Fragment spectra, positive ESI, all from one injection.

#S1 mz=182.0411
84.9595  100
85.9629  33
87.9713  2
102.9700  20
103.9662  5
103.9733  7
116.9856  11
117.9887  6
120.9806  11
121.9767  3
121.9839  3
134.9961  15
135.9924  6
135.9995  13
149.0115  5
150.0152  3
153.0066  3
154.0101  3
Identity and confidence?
No annotation. Retention 1467 s.

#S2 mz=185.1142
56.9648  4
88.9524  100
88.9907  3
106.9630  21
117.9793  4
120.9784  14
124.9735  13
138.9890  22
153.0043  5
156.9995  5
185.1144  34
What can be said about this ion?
Not annotated. Retention 1470 s.

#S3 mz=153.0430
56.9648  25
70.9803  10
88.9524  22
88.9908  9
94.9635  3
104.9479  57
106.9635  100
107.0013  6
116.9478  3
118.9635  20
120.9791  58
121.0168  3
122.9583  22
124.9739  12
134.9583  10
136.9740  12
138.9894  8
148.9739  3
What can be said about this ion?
No confident match or formula. Retention 1470 s.

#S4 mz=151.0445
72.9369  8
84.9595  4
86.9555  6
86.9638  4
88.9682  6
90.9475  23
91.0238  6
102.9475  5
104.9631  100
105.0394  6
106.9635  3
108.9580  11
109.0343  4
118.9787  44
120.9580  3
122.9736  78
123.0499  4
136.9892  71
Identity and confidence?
Unassigned. Retention 1472 s.

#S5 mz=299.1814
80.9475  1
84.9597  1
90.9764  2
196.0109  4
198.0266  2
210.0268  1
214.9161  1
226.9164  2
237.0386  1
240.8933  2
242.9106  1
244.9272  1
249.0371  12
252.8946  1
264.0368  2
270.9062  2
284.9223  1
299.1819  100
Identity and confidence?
Unknown. Retention 1473 s.

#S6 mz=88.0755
58.0652  1
60.0808  2 C3H10N+ loss of CO
70.0650  21 C4H8N+ loss of H2O
71.0603  1
88.0755  100 precursor
Identity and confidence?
Likely formula C4H9NO ([M+H]+, ion C4H10NO+). (p = 0.98). Retention 1474 s.
Ranked candidates for C4H9NO [M+H]+: Morpholine, C1COCCN1 0.32; 2-(1-Aziridinyl)ethanol, OCCN1CC1 0.09; Dimethylacetamide, CC(=O)N(C)C 0.04; none of these 0.55

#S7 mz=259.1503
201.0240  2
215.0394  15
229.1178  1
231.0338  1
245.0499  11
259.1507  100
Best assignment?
Unknown. Retention 1474 s.

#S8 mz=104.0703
56.0495  100 C3H6N+ loss of CH4O2
57.0335  6 C3H5O+ loss of CH5NO
58.0652  6 C3H8N+ loss of CH2O2
60.0808  21 C3H10N+ loss of CO2
71.9518  8
72.0442  4
74.0598  7 C3H8NO+ loss of CH2O
86.0598  7 C4H8NO+ loss of H2O
104.0704  21 precursor
What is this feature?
The ion is C4H10NO2+. (p = 1.00). Retention 1474 s.

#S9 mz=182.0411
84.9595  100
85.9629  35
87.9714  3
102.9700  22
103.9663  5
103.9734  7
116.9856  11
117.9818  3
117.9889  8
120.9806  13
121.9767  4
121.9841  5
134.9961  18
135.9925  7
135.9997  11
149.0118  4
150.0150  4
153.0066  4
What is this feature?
Not annotated. Retention 1479 s.

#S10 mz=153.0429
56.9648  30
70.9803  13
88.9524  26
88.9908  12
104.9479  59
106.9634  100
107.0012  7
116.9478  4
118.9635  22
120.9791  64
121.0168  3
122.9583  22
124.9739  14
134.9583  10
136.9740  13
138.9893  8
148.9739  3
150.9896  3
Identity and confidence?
No confident match or formula. Retention 1481 s.

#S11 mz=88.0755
58.0652  1
60.0808  2 C3H10N+ loss of CO
70.0650  21 C4H8N+ loss of H2O
71.0602  1
88.0755  100 precursor
Which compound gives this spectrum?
Likely formula C4H9NO ([M+H]+, ion C4H10NO+). (p = 0.98). Retention 1485 s.
Ranked candidates for C4H9NO [M+H]+: Morpholine, C1COCCN1 0.32; 2-(1-Aziridinyl)ethanol, OCCN1CC1 0.09; Dimethylacetamide, CC(=O)N(C)C 0.04; none of these 0.55

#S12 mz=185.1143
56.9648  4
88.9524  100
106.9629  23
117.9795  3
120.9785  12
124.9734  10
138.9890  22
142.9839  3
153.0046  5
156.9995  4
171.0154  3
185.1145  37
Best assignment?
Unassigned. Retention 1485 s.

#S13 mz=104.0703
56.0496  100 C3H6N+ loss of CH4O2
57.0335  6 C3H5O+ loss of CH5NO
58.0651  6 C3H8N+ loss of CH2O2
60.0808  14 C3H10N+ loss of CO2
71.9518  7
72.0443  4
74.0598  9 C3H8NO+ loss of CH2O
86.0599  5 C4H8NO+ loss of H2O
104.0704  25 precursor
Annotation?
The ion is C4H10NO2+. (p = 1.00). Retention 1486 s.

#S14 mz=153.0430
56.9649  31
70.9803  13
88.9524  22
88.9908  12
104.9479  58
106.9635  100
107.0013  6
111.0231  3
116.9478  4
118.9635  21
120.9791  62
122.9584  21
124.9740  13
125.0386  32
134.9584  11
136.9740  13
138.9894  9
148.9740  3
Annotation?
Unknown. Retention 1492 s.

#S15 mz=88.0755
58.0652  1
60.0808  2 C3H10N+ loss of CO
68.0493  1
70.0650  22 C4H8N+ loss of H2O
71.0602  1
88.0755  100 precursor
Which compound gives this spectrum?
Likely formula C4H9NO ([M+H]+, ion C4H10NO+). (p = 0.98). Retention 1496 s.
Ranked candidates for C4H9NO [M+H]+: Morpholine, C1COCCN1 0.32; 2-(1-Aziridinyl)ethanol, OCCN1CC1 0.09; Dimethylacetamide, CC(=O)N(C)C 0.04; none of these 0.55

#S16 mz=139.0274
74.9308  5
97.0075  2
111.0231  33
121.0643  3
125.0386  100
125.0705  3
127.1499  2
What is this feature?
Not annotated. Retention 1496 s.

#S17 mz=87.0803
53.0388  2
55.0543  100 C4H7+ loss of CH4O
57.0699  3
59.0492  4 C3H7O+ loss of C2H4
69.0698  9 C5H9+ loss of H2O
87.0803  62 precursor
Best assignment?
Likely formula C5H10O ([M+H]+, ion C5H11O+). Class: Organooxygen compounds. (p = 1.00). Retention 1496 s.
Ranked candidates for C5H10O [M+H]+: Pentanal, CCCCC=O 0.06; 2-Pentanone, CCCC(C)=O 0.05; Isovaleraldehyde, CC(C)CC=O 0.05; none of these 0.84

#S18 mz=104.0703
56.0496  100 C3H6N+ loss of CH4O2
57.0336  6 C3H5O+ loss of CH5NO
58.0651  5 C3H8N+ loss of CH2O2
60.0808  11 C3H10N+ loss of CO2
71.9518  3
72.0442  3
74.0599  11 C3H8NO+ loss of CH2O
86.0598  6 C4H8NO+ loss of H2O
104.0704  22 precursor
Annotation?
The ion is C4H10NO2+. (p = 1.00). Retention 1497 s.

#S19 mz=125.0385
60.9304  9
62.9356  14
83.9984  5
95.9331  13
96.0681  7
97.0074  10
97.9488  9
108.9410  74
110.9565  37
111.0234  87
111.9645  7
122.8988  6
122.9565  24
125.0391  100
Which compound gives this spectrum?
No annotation. Retention 1497 s.

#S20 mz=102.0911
58.0651  20 C3H8N+ loss of C2H4O
72.0806  8 C4H10N+ loss of CH2O
74.0599  15 C3H8NO+ loss of C2H4
74.0962  49 C4H12N+ loss of CO
102.0912  100 precursor
What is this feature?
The ion is C5H12NO+. (p = 0.94). Retention 1497 s.

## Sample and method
Mass spectrometer: Q Exactive HF
This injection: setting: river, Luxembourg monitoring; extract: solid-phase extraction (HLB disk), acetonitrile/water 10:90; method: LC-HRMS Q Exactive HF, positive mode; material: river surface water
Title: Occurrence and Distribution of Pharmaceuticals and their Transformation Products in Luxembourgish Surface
